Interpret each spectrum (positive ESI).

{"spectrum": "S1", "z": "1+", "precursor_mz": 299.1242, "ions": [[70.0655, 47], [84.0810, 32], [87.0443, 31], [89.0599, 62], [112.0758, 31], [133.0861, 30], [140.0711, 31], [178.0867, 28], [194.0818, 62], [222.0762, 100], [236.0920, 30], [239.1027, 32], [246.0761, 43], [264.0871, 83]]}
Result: Composition C13H19N2O6+; not identified further. Retention time: 1.0 min.
Assigned peaks: 70.0655: C4H8N+; 84.0810: C5H10N+; 87.0443: C4H7O2+; 89.0599: C4H9O2+; 112.0758: C6H10NO+; 133.0861: C6H13O3+; 140.0711: C7H10NO2+; 178.0867: C10H12NO2+; 194.0818: C10H12NO3+; 222.0762: C11H12NO4+; 236.0920: C12H14NO4+; 239.1027: C11H15N2O4+; 246.0761: C13H12NO4+; 264.0871: C13H14NO5+
Chance of each structure for C13H15NO6 [M+NH4]+: O=C(O)CCc1cc(O)c2n(c1=O)C(C(=O)O)CCC2 (0.11); other (0.89)

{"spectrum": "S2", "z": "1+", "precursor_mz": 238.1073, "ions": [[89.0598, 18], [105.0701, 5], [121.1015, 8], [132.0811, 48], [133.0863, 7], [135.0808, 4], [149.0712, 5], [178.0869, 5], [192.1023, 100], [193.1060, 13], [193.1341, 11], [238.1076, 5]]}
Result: Likely formula C12H15NO4 ([M+H]+, ion C12H16NO4+). Class: Carboxylic acids and derivatives. Retention time: 1.0 min.
Assigned peaks: 89.0598: C4H9O2+; 105.0701: C8H9+; 121.1015: C9H13+; 132.0811: C9H10N+; 135.0808: C9H11O+; 178.0869: C10H12NO2+; 192.1023: C11H14NO2+; 238.1076: precursor
Chance of each structure for C12H15NO4 [M+H]+: 2-[(2-methoxyacetyl)amino]-3-phenylpropanoic acid, COCC(=O)NC(Cc1ccccc1)C(=O)O (0.30); 2-(2-carboxyethylamino)-3-phenylpropanoic acid, O=C(O)CCNC(Cc1ccccc1)C(=O)O (in silico) (0.03); other (0.67)

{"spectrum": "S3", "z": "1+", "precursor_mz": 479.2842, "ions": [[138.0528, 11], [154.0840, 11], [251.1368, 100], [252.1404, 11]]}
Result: Composition C22H40N4NaO6+; not identified further. Class: Carboxylic acids and derivatives. Retention time: 1.0 min.
Assigned peaks: 138.0528: C5H9NNaO2+; 154.0840: C6H13NNaO2+; 251.1368: C11H20N2NaO3+

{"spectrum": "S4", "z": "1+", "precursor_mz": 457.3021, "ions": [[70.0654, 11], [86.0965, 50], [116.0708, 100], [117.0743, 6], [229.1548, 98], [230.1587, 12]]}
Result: Composition C22H41N4O6+; not identified further. Class: Carboxylic acids and derivatives. Retention time: 1.0 min.
Assigned peaks: 70.0654: C4H8N+; 86.0965: C5H12N+; 116.0708: C5H10NO2+; 229.1548: C11H21N2O3+

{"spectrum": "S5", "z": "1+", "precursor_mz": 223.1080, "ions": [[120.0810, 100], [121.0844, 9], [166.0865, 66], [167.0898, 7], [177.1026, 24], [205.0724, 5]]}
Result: [M+H]+, C11H14N2O3, NCC(=O)NC(Cc1ccccc1)C(=O)O, Glycyl-L-phenylalanine [level 2] Isomers are not excluded. Class: Organic acids and derivatives > Carboxylic acids and derivatives. Retention time: 1.0 min.
Assigned peaks: 120.0810: C8H10N+ phenylalanine immonium; 166.0865: C9H12NO2+ (*NC(Cc1ccccc1)C(=O)O); 177.1026: C10H13N2O+

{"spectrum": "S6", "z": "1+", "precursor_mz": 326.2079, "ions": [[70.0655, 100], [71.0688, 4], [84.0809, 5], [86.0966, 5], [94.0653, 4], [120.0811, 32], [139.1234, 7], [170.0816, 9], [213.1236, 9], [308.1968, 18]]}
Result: Likely formula C16H27N3O4 ([M+H]+, ion C16H28N3O4+). Retention time: 1.0 min.
Assigned peaks: 70.0655: C4H8N+; 84.0809: C5H10N+; 86.0966: C5H12N+; 94.0653: C6H8N+; 120.0811: C8H10N+; 139.1234: C8H15N2+; 170.0816: C8H12NO3+; 213.1236: C10H17N2O3+; 308.1968: C16H26N3O3+
Chance of each structure for C16H27N3O4 [M+H]+: Ile-Pro-Pro, CCC(C)C(N)C(=O)N1CCCC1C(=O)N1CCCC1C(=O)O (0.18); Leu-Pro-Pro, CC(C)CC(N)C(=O)N1CCCC1C(=O)N1CCCC1C(=O)O (0.11); Pro-Ile-Pro, CCC(C)C(NC(=O)C1CCCN1)C(=O)N1CCCC1C(=O)O (0.03); other (0.68)

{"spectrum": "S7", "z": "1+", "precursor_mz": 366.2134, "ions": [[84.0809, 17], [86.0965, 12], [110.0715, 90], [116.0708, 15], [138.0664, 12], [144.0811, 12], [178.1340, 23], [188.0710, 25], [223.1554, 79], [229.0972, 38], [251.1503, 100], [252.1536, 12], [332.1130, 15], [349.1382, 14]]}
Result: Likely formula C17H27N5O4 ([M+H]+, ion C17H28N5O4+). Class: Carboxylic acids and derivatives. Retention time: 1.0 min.
Assigned peaks: 84.0809: C5H10N+; 86.0965: C5H12N+; 110.0715: C5H8N3+; 116.0708: C5H10NO2+; 138.0664: C6H8N3O+; 144.0811: C10H10N+; 178.1340: C10H16N3+; 188.0710: C11H10NO2+; 223.1554: C11H19N4O+; 251.1503: C12H19N4O2+

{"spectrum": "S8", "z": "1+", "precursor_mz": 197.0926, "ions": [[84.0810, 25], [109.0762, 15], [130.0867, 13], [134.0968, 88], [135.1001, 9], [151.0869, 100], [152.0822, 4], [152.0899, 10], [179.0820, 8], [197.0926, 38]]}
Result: Best ion formula, uncertain: C9H13N2O3+. Retention time: 1.0 min.
Assigned peaks: 84.0810: C5H10N+; 109.0762: C6H9N2+; 130.0867: C6H12NO2+; 151.0869: C8H11N2O+; 179.0820: C9H11N2O2+; 197.0926: precursor

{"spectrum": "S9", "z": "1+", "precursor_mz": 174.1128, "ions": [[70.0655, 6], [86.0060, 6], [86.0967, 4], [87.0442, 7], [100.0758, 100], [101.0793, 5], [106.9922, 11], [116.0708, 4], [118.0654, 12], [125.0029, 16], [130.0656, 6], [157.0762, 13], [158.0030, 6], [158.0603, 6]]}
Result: Likely formula C8H15NO3 ([M+H]+, ion C8H16NO3+). Retention time: 1.0 min.
Assigned peaks: 70.0655: C4H8N+; 86.0967: C5H12N+; 87.0442: C4H7O2+; 100.0758: C5H10NO+; 116.0708: C5H10NO2+

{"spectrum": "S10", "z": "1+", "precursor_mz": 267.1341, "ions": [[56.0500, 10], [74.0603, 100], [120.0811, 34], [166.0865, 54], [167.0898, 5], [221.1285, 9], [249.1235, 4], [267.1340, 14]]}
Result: Neutral formula C13H18N2O4 ([M+H]+); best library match H-Thr-Phe-OH, SMILES C(=O)(O)C(Cc1ccccc1)NC(=O)C(N)C(C)O. Class: Organic acids and derivatives / Carboxylic acids and derivatives. Retention time: 1.0 min.
Assigned peaks: 56.0500: C3H6N+; 74.0603: C3H8NO+; 120.0811: C8H10N+ phenylalanine immonium; 166.0865: C9H12NO2+ (*NC(Cc1ccccc1)C(=O)O); 221.1285: C12H17N2O2+; 249.1235: C13H17N2O3+; 267.1340: precursor

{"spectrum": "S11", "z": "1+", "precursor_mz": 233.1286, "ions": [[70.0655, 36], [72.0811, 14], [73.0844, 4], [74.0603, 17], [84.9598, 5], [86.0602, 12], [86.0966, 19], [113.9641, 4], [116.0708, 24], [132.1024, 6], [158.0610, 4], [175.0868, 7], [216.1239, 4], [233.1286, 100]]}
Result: Composition C13H17N2O2+; not identified further. May be an in-source fragment. Retention time: 1.1 min.
Assigned peaks: 70.0655: C4H8N+; 72.0811: C4H10N+; 74.0603: C3H8NO+; 86.0602: C4H8NO+; 86.0966: C5H12N+; 116.0708: C5H10NO2+; 158.0610: C10H8NO+; 175.0868: C10H11N2O+; 233.1286: precursor

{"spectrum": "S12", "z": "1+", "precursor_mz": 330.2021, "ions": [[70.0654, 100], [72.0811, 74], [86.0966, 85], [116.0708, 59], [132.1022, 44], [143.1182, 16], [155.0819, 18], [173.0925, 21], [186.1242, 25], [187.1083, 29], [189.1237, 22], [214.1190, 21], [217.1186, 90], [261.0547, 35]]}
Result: Likely formula C15H27N3O5 ([M+H]+, ion C15H28N3O5+). Retention time: 1.1 min.
Assigned peaks: 70.0654: C4H8N+; 72.0811: C4H10N+; 86.0966: C5H12N+; 116.0708: C5H10NO2+; 132.1022: C6H14NO2+; 143.1182: C7H15N2O+; 155.0819: C7H11N2O2+; 173.0925: C7H13N2O3+; 186.1242: C8H16N3O2+; 187.1083: C8H15N2O3+; 189.1237: C8H17N2O3+; 214.1190: C9H16N3O3+; 217.1186: C9H17N2O4+
Chance of each structure for C15H27N3O5 [M+H]+: Ile-Pro-Thr, CCC(C)C(N)C(=O)N1CCCC1C(=O)NC(C(=O)O)C(C)O (0.09); Leu-Pro-Thr, CC(C)CC(N)C(=O)N1CCCC1C(=O)NC(C(=O)O)C(C)O (0.06); other (0.85)

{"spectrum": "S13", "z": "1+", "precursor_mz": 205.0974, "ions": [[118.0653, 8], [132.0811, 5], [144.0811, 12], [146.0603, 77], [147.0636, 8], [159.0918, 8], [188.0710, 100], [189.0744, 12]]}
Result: Level 2: Tryptophan | C11H12N2O2 | [M+H]+ | NC(Cc1c[nH]c2ccccc12)C(=O)O Could also be O=C(O)CNCc1c[nH]c2ccccc12. Compound class: Organoheterocyclic compounds > Indoles and derivatives. Retention time: 1.1 min.
Assigned peaks: 118.0653: C8H8N+; 132.0811: C9H10N+; 144.0811: C10H10N+; 146.0603: C9H8NO+; 159.0918: C10H11N2+; 188.0710: C11H10NO2+

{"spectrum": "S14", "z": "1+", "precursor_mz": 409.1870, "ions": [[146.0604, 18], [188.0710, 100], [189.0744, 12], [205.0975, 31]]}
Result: Composition C22H25N4O4+; not identified further. Class: Indoles and derivatives. Retention time: 1.1 min.
Assigned peaks: 146.0604: C9H8NO+; 188.0710: C11H10NO2+; 205.0975: C11H13N2O2+
Chance of each structure for C11H12N2O2 [2M+H]+: Tryptophan, NC(Cc1c[nH]c2ccccc12)C(=O)O (0.30); other (0.70)

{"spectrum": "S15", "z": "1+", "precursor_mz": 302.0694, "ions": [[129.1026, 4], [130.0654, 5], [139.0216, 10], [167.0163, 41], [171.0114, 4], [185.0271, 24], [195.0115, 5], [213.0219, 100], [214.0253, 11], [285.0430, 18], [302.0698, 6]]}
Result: Composition C12H16NO6S+; not identified further. Class: Carboxylic acids and derivatives. Retention time: 1.1 min.
Assigned peaks: 130.0654: C9H8N+; 139.0216: C7H7OS+; 167.0163: C8H7O2S+; 171.0114: C7H7O3S+; 185.0271: C8H9O3S+; 195.0115: C9H7O3S+; 213.0219: C9H9O4S+; 285.0430: C12H13O6S+; 302.0698: precursor

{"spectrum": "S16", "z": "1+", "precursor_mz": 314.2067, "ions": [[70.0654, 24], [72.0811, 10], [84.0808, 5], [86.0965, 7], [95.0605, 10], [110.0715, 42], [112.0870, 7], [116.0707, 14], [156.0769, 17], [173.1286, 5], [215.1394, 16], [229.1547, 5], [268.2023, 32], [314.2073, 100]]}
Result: Composition C15H28N3O4+; not identified further. Retention time: 1.1 min.
Assigned peaks: 70.0654: C4H8N+; 72.0811: C4H10N+; 84.0808: C5H10N+; 86.0965: C5H12N+; 95.0605: C5H7N2+; 110.0715: C5H8N3+; 112.0870: C5H10N3+; 116.0707: C5H10NO2+; 156.0769: C6H10N3O2+; 173.1286: C8H17N2O2+; 215.1394: C10H19N2O3+; 229.1547: C11H21N2O3+; 268.2023: C14H26N3O2+; 314.2073: precursor

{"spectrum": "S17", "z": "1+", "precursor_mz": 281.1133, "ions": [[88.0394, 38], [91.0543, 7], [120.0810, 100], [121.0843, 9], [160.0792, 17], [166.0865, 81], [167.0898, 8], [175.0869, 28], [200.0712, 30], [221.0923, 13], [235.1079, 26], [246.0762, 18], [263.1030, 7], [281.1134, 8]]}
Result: [M+H]+ of Asp-Phe (C13H16N2O5); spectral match. NC(CC(=O)O)C(O)=NC(Cc1ccccc1)C(=O)O. Belongs to Carboxylic acids and derivatives. Retention time: 1.1 min.
Assigned peaks: 88.0394: C3H6NO2+; 91.0543: C7H7+ benzyl/tropylium; 120.0810: C8H10N+ phenylalanine immonium; 166.0865: C9H12NO2+; 175.0869: C10H11N2O+; 200.0712: C12H10NO2+; 221.0923: C11H13N2O3+ (*C(N)C(O)=NC(Cc1ccccc1)C(=O)O); 235.1079: C12H15N2O3+; 246.0762: C13H12NO4+; 263.1030: C13H15N2O4+; 281.1134: precursor

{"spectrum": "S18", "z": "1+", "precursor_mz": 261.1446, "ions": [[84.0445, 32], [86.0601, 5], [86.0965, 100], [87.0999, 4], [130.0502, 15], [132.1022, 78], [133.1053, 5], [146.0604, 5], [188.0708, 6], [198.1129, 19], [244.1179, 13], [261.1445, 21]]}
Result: [M+H]+ of gamma-Glutamylleucine (C11H20N2O5); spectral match. CC(C)CC(NC(=O)CCC(N)C(=O)O)C(=O)O Stereochemistry is not determined. Belongs to Organic acids and derivatives > Carboxylic acids and derivatives. Retention time: 1.2 min.
Assigned peaks: 84.0445: C4H6NO+; 86.0601: C4H8NO+; 86.0965: C5H12N+; 130.0502: C5H8NO3+; 132.1022: C6H14NO2+; 198.1129: C10H16NO3+; 244.1179: C11H18NO5+; 261.1445: precursor

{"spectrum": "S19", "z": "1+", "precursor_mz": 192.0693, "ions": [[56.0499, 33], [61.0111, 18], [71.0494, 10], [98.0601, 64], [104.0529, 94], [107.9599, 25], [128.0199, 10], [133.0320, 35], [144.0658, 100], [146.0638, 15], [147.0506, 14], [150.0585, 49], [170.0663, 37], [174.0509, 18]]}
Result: Tentative: N-acetyl-dl-methionine (C7H13NO3S, [M+H]+), CSCCC(N=C(C)O)C(=O)O, or a close isomer. Ambiguous: CCCC(=O)NC(CS)C(=O)O fits too. Compound class: Organic acids and derivatives > Carboxylic acids and derivatives. Retention time: 1.2 min.
Assigned peaks: 56.0499: C3H6N+; 61.0111: C2H5S+; 98.0601: C5H8NO+; 104.0529: C4H10NS+; 133.0320: C5H9O2S+; 144.0658: C6H10NO3+; 146.0638: C6H12NOS+; 150.0585: C5H12NO2S+

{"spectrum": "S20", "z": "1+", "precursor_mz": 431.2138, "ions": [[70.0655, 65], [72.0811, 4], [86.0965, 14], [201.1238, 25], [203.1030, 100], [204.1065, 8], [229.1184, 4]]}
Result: Likely formula C18H30N4O8 ([M+H]+, ion C18H31N4O8+). Class: Polypeptides. Retention time: 1.2 min.
Assigned peaks: 70.0655: C4H8N+; 72.0811: C4H10N+; 86.0965: C5H12N+; 201.1238: C9H17N2O3+; 203.1030: C8H15N2O4+; 229.1184: C10H17N2O4+
Chance of each structure for C18H30N4O8 [M+H]+: CCC(C)C(NC(=O)C(N)CC(=O)O)C(=O)N1CCCC1C(=O)NC(CO)C(=O)O (in silico) (0.11); CC(C)CC(NC(=O)C(N)CC(=O)O)C(=O)N1CCCC1C(=O)NC(CO)C(=O)O (in silico) (0.06); other (0.83)

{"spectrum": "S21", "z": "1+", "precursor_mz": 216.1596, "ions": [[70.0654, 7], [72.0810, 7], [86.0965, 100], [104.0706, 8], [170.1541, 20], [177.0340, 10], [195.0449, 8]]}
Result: Likely formula C11H21NO3 ([M+H]+, ion C11H22NO3+). Class: Carboxylic acids and derivatives. Retention time: 1.2 min.
Assigned peaks: 70.0654: C4H8N+; 72.0810: C4H10N+; 86.0965: C5H12N+; 104.0706: C4H10NO2+; 170.1541: C10H20NO+

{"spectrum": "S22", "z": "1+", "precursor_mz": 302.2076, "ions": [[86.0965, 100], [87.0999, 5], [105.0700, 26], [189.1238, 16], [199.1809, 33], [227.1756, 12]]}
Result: Likely formula C14H27N3O4 ([M+H]+, ion C14H28N3O4+). Retention time: 1.3 min.
Assigned peaks: 86.0965: C5H12N+; 105.0700: C8H9+; 189.1238: C8H17N2O3+; 199.1809: C11H23N2O+; 227.1756: C12H23N2O2+

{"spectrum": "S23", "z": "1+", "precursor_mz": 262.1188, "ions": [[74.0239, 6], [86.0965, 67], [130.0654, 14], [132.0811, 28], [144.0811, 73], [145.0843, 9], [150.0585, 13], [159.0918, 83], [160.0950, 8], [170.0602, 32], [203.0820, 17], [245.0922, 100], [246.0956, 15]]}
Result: Formula C13H15N3O3, ion [M+H]+. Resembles Trp-gly (NC(Cc1c[nH]c2ccccc12)C(=O)NCC(=O)O) but not peak for peak; possibly an isomer. Belongs to Organic acids and derivatives > Carboxylic acids and derivatives. Retention time: 1.3 min.
Assigned peaks: 74.0239: C2H4NO2+; 130.0654: C9H8N+; 132.0811: C9H10N+; 144.0811: C10H10N+; 159.0918: C10H11N2+; 170.0602: C11H8NO+; 203.0820: C11H11N2O2+; 245.0922: C13H13N2O3+

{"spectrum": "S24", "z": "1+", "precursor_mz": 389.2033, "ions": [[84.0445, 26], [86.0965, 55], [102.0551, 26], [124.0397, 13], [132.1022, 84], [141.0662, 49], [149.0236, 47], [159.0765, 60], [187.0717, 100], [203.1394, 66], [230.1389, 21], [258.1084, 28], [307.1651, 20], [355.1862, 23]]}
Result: Likely formula C16H28N4O7 ([M+H]+, ion C16H29N4O7+). Retention time: 1.3 min.
Assigned peaks: 84.0445: C4H6NO+; 86.0965: C5H12N+; 102.0551: C4H8NO2+; 124.0397: C6H6NO2+; 132.1022: C6H14NO2+; 141.0662: C6H9N2O2+; 149.0236: C8H5O3+; 159.0765: C6H11N2O3+; 187.0717: C7H11N2O4+; 203.1394: C9H19N2O3+; 230.1389: C11H20NO4+; 258.1084: C10H16N3O5+

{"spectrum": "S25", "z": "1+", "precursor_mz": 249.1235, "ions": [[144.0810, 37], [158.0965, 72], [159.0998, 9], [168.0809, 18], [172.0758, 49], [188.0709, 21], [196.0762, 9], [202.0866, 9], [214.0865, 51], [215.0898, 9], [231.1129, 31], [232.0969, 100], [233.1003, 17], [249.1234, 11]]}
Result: Likely formula C13H16N2O3 ([M+H]+, ion C13H17N2O3+). Retention time: 1.3 min.
Assigned peaks: 144.0810: C10H10N+; 158.0965: C11H12N+; 168.0809: C12H10N+; 172.0758: C11H10NO+; 188.0709: C11H10NO2+; 196.0762: C13H10NO+; 202.0866: C12H12NO2+; 214.0865: C13H12NO2+; 231.1129: C13H15N2O2+; 232.0969: C13H14NO3+; 249.1234: precursor
Chance of each structure for C13H16N2O3 [M+H]+: 2-amino-3-[2-(2-hydroxyethyl)-1H-indol-3-yl]propanoic acid, NC(Cc1c(CCO)[nH]c2ccccc12)C(=O)O (0.19); NC(CC12OCCC1Nc1ccccc12)C(=O)O (0.03); NC(CC12CCOC1Nc1ccccc12)C(=O)O (0.03); other (0.75)

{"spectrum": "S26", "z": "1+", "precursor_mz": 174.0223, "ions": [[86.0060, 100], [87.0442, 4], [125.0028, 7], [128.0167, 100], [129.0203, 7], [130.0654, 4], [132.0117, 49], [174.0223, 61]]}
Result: Likely formula C6H7NO3S ([M+H]+, ion C6H8NO3S+). Retention time: 1.3 min.
Assigned peaks: 86.0060: C3H4NS+; 87.0442: C4H7O2+; 128.0167: C5H6NOS+; 132.0117: C4H6NO2S+; 174.0223: precursor
Chance of each structure for C6H7NO3S [M+H]+: CC(=O)C1=NC(C(=O)O)CS1 (in silico) (0.16); 7-oxo-4-thia-1-azabicyclo[3.2.0]heptane-2-carboxylic acid, O=C(O)C1CSC2CC(=O)N21 (0.11); 7-oxo-4-thia-1-azabicyclo[3.2.0]heptane-3-carboxylic acid, O=C(O)C1CN2C(=O)CC2S1 (0.04); other (0.69)

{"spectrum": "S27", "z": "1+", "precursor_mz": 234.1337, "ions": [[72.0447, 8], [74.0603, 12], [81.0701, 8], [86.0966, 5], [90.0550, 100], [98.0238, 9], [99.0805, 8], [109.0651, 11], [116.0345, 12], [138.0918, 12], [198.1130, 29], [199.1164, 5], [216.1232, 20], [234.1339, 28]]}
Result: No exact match. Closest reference: pantothenic acid, CC(C)(CO)C(O)C(=O)NCCC(=O)O ([M+H]+ 220.1179), shifted by +14.0157 (+CH2). Ion C10H20NO5+, neutral C10H19NO5. The link is tentative. Retention time: 1.4 min.
Assigned peaks: 72.0447: C3H6NO+; 74.0603: C3H8NO+; 81.0701: C6H9+; 86.0966: C5H12N+; 90.0550: C3H8NO2+; 98.0238: C4H4NO2+; 99.0805: C6H11O+; 109.0651: C7H9O+; 116.0345: C4H6NO3+; 138.0918: C8H12NO+; 198.1130: C10H16NO3+; 216.1232: C10H18NO4+; 234.1339: precursor

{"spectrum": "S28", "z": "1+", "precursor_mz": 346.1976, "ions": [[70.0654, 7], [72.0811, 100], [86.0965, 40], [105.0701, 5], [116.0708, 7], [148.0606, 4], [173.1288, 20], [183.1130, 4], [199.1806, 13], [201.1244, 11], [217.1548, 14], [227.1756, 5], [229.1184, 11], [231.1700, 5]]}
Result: Likely formula C15H27N3O6 ([M+H]+, ion C15H28N3O6+). Retention time: 1.4 min.
Assigned peaks: 70.0654: C4H8N+; 72.0811: C4H10N+; 86.0965: C5H12N+; 105.0701: C8H9+; 116.0708: C5H10NO2+; 148.0606: C5H10NO4+; 173.1288: C8H17N2O2+; 183.1130: C9H15N2O2+; 199.1806: C11H23N2O+; 201.1244: C9H17N2O3+; 217.1548: C10H21N2O3+; 227.1756: C12H23N2O2+; 229.1184: C10H17N2O4+; 231.1700: C11H23N2O3+

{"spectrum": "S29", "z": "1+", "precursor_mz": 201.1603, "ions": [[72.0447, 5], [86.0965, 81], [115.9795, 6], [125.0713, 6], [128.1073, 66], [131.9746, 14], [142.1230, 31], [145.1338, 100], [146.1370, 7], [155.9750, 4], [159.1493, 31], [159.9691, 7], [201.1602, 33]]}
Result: Level 2: C10H20N2O2 | [M+H]+ | O=C(CC)NCCCCCNC(C)=O. Retention time: 1.4 min.
Assigned peaks: 72.0447: C3H6NO+; 86.0965: C5H12N+; 128.1073: C7H14NO+; 142.1230: C8H16NO+ (*CCCCCNC(=O)CC); 145.1338: C7H17N2O+ (*NCCCCCNC(C)=O); 159.1493: C8H19N2O+; 201.1602: precursor

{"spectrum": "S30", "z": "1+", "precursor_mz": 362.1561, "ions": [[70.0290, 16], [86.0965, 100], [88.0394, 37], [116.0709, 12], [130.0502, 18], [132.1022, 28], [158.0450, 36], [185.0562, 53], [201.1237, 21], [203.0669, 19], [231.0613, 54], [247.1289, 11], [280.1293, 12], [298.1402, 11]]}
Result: Likely formula C14H23N3O8 ([M+H]+, ion C14H24N3O8+). Retention time: 1.4 min.
Assigned peaks: 70.0290: C3H4NO+; 86.0965: C5H12N+; 88.0394: C3H6NO2+; 116.0709: C5H10NO2+; 130.0502: C5H8NO3+; 132.1022: C6H14NO2+; 158.0450: C6H8NO4+; 185.0562: C7H9N2O4+; 201.1237: C9H17N2O3+; 203.0669: C7H11N2O5+; 231.0613: C8H11N2O6+; 247.1289: C10H19N2O5+; 280.1293: C13H18N3O4+; 298.1402: C13H20N3O5+
Chance of each structure for C14H23N3O8 [M+H]+: Asp-Asp-Ile, CCC(C)C(NC(=O)C(CC(=O)O)NC(=O)C(N)CC(=O)O)C(=O)O (0.12); Asp-Asp-Leu, CC(C)CC(NC(=O)C(CC(=O)O)NC(=O)C(N)CC(=O)O)C(=O)O (0.11); other (0.77)

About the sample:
Organism or sample type: Homo sapiens
Mass spectrometer: Q Exactive
Preparation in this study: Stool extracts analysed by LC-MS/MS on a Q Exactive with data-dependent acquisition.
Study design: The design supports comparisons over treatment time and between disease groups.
Material: feces
Clinical group: ulcerative colitis
Time: week 14
Title: Untargeted Metabolomics Samples UCSD
Keywords: untargeted metabolomics, LCMS
Repository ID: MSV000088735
